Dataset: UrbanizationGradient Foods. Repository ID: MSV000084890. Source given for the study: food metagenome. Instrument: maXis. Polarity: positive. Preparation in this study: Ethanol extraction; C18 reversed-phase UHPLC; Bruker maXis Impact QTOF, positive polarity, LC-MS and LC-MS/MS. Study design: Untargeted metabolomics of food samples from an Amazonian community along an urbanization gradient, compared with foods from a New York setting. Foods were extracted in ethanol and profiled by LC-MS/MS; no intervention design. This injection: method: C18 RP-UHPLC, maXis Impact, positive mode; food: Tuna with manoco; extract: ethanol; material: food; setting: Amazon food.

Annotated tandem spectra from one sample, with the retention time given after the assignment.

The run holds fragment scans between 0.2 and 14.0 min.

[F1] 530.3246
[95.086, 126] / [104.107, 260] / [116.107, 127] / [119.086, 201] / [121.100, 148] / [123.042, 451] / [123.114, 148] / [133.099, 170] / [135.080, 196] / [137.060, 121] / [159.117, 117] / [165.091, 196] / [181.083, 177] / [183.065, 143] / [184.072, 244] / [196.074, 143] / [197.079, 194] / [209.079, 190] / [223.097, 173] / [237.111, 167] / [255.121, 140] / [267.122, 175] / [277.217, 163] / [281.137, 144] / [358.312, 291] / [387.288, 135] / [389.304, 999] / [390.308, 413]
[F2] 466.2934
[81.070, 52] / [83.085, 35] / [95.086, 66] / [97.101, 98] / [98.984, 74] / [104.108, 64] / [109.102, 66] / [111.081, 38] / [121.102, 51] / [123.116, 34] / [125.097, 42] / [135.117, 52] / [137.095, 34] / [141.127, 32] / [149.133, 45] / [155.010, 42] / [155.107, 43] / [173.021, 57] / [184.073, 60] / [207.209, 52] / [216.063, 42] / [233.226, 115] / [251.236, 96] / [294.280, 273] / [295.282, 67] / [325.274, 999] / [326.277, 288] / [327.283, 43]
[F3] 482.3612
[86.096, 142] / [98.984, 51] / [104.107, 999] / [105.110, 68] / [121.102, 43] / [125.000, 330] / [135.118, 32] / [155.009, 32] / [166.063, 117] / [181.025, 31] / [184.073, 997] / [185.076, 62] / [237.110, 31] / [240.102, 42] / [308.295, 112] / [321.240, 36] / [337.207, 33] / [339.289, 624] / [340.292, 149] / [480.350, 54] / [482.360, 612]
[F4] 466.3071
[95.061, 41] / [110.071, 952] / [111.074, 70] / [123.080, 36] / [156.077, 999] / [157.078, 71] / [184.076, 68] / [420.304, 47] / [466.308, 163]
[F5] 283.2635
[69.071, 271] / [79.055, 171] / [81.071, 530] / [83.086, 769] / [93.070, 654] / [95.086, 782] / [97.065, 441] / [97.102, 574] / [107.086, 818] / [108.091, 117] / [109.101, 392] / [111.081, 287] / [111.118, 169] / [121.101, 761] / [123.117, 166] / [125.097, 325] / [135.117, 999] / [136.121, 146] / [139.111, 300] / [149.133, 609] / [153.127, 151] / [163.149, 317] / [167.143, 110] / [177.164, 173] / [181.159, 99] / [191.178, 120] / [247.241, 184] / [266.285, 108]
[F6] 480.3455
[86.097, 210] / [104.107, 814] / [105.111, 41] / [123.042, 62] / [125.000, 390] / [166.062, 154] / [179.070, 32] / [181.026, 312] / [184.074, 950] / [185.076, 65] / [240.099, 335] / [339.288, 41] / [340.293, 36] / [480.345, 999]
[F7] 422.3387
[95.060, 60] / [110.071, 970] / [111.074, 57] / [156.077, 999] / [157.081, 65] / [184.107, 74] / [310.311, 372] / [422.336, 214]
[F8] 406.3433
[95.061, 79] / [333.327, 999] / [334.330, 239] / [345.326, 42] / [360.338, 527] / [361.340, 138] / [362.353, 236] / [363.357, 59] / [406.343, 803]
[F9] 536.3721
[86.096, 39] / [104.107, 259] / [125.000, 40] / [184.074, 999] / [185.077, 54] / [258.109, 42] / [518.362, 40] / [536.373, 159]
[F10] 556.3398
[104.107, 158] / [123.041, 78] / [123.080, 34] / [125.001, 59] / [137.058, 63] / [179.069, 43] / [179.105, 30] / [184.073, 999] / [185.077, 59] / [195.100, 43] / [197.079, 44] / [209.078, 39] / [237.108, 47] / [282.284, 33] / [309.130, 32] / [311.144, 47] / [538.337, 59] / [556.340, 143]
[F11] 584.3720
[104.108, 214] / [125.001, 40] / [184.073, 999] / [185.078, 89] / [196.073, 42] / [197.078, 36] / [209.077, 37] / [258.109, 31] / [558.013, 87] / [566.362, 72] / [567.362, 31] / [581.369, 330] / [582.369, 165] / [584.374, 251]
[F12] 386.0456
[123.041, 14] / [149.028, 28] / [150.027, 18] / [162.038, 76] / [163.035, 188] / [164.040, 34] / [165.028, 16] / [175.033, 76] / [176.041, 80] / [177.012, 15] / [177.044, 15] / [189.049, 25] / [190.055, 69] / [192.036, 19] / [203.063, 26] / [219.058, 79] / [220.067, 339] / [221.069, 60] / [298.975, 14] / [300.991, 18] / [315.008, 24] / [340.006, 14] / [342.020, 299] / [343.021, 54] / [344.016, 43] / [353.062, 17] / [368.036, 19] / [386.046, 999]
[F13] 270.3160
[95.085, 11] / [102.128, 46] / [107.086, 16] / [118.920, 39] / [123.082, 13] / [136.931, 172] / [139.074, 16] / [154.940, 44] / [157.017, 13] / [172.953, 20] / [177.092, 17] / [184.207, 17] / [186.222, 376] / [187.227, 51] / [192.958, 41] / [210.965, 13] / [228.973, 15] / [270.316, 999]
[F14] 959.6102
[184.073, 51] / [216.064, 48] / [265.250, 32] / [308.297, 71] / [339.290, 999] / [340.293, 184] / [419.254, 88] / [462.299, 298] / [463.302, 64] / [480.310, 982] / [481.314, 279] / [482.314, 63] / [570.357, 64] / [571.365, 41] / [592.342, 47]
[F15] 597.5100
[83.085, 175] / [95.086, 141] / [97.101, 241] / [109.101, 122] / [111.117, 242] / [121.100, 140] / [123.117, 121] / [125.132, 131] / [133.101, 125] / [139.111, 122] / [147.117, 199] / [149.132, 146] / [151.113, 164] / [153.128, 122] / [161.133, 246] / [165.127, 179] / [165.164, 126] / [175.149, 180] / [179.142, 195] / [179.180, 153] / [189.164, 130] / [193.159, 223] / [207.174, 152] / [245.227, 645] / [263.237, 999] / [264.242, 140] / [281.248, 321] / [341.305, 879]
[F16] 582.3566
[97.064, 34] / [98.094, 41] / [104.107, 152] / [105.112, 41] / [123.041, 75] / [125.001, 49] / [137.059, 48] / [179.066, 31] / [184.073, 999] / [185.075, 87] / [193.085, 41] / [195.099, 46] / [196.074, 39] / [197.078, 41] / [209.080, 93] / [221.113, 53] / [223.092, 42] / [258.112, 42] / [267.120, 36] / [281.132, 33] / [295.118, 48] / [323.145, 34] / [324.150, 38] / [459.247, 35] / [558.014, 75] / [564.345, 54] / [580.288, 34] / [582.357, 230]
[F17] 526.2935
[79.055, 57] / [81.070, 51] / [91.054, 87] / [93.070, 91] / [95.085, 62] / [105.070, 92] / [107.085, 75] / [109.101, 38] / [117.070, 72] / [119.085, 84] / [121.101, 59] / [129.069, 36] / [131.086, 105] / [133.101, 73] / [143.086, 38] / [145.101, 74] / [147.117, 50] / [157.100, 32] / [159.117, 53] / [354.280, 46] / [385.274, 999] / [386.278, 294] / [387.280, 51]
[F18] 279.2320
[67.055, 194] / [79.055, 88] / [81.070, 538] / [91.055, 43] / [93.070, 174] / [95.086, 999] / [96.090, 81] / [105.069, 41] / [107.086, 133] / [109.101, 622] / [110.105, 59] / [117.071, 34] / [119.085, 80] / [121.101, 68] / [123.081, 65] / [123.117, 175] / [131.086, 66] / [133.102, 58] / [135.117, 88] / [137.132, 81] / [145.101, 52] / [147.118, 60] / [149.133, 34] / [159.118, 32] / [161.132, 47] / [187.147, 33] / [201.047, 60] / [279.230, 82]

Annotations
F1 (530.3246): Best ion formula, uncertain: C27H49NO7P+. Likely class: Glycerophospholipids. tR 435 s.
F2 (466.2934): Peaks explained: 325.274 C20H37O3+, 294.280 C19H36NO+. Ion formula C22H45NO7P+; adduct and structure open. Likely class: Glycerophospholipids. tR 412 s.
F3 (482.3612): Marker ions: 184.073 phosphocholine head group, 104.107 choline. Tentative: LPC O-16:0 (C24H52NO6P, [M+H]+). Belongs to ether lysophosphatidylcholine. tR 434 s.
F4 (466.3071): Lipid *NC(Cc1ncc[nH]1)C(=O)O with * = one 22:6 acyl chain (C28H39N3O3, [M+H]+), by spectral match. tR 401 s.
F5 (283.2635): Main product ions: 135.117 C10H15+, 107.086 C8H11+, 95.086 C7H11+. C18H35O2+; most likely C18H34O2 as [M+H]+. No structure assigned. Likely class: Fatty Acyls. tR 458 s.
F6 (480.3455): C24H51NO6P+; most likely C24H50NO6P as [M+H]+. No structure assigned. Likely class: Glycerophospholipids. tR 438 s.
F7 (422.3387): Level 3: C24H43N3O3 | [M+H]+ | His-C18:0 or isomer | CCCCCCCCCCCCCCCCCC(=O)NC(Cc1ncc[nH]1)C(=O)O Branching and double-bond position are not determined by this spectrum. tR 447 s.
F8 (406.3433): C24H44N3O2+; most likely C24H43N3O2 as [M+H]+. No structure assigned. Likely class: Carboxylic acids and derivatives. tR 403 s.
F9 (536.3721): LPC 19:1, C27H54NO7P, [M+H]+; lysophosphatidylcholine by its class-specific fragments. tR 451 s.
F10 (556.3398): Lipid: LPC 21:5 (C29H50NO7P, [M+H]+). tR 404 s.
F11 (584.3720): [M+H]+ of LPC 23:5, C31H54NO7P (rule-based lipid annotation). tR 438 s.
F12 (386.0456): Fragment formulas: 342.020 C16H12N3S3+, 315.008 C15H11N2S3+, 219.058 C11H11N2OS+, 203.063 C11H11N2S+, 175.033 C9H7N2S+, 162.038 C9H8NS+. C18H16N3OS3+; most likely C18H15N3OS3 as [M+H]+. No structure assigned. Likely class: Benzothiazoles. tR 412 s.
Structure candidates for C18H15N3OS3 [M+H]+, most likely first: 11% c1ccc2sc(Sc3ccc4nc(N5CCOCC5)sc4c3)nc2c1 (in silico) | 3% c1ccc2sc(Sc3cc4c(N5CCOCC5)nccc4s3)nc2c1 (in silico) | 86% something else
F13 (270.3160): Assigned ions: 186.222 C12H28N+, 102.128 C6H16N+. Ion formula C18H40N+; adduct and structure open. Likely class: Organonitrogen compounds. May be an in-source fragment. tR 407 s.
F14 (959.6102): Ion formula C46H93N2O14P2+; adduct and structure open. Likely class: Glycerophospholipids. tR 428 s.
F15 (597.5100): Ion formula C36H69O6+; adduct and structure open. Likely class: Fatty Acyls. tR 436 s.
F16 (582.3566): Fragments are those of a lysophosphatidylcholine. Mass fits LPC 23:6, C31H52NO7P, as [M+H]+. tR 421 s.
F17 (526.2935): Level 3: LPE 22:6 | C27H44NO7P | [M+H]+. tR 403 s.
F18 (279.2320): [M+H]+ of FA 18:3, C18H30O2; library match, given at the level the spectrum supports. Class: fatty acid. tR 413 s.
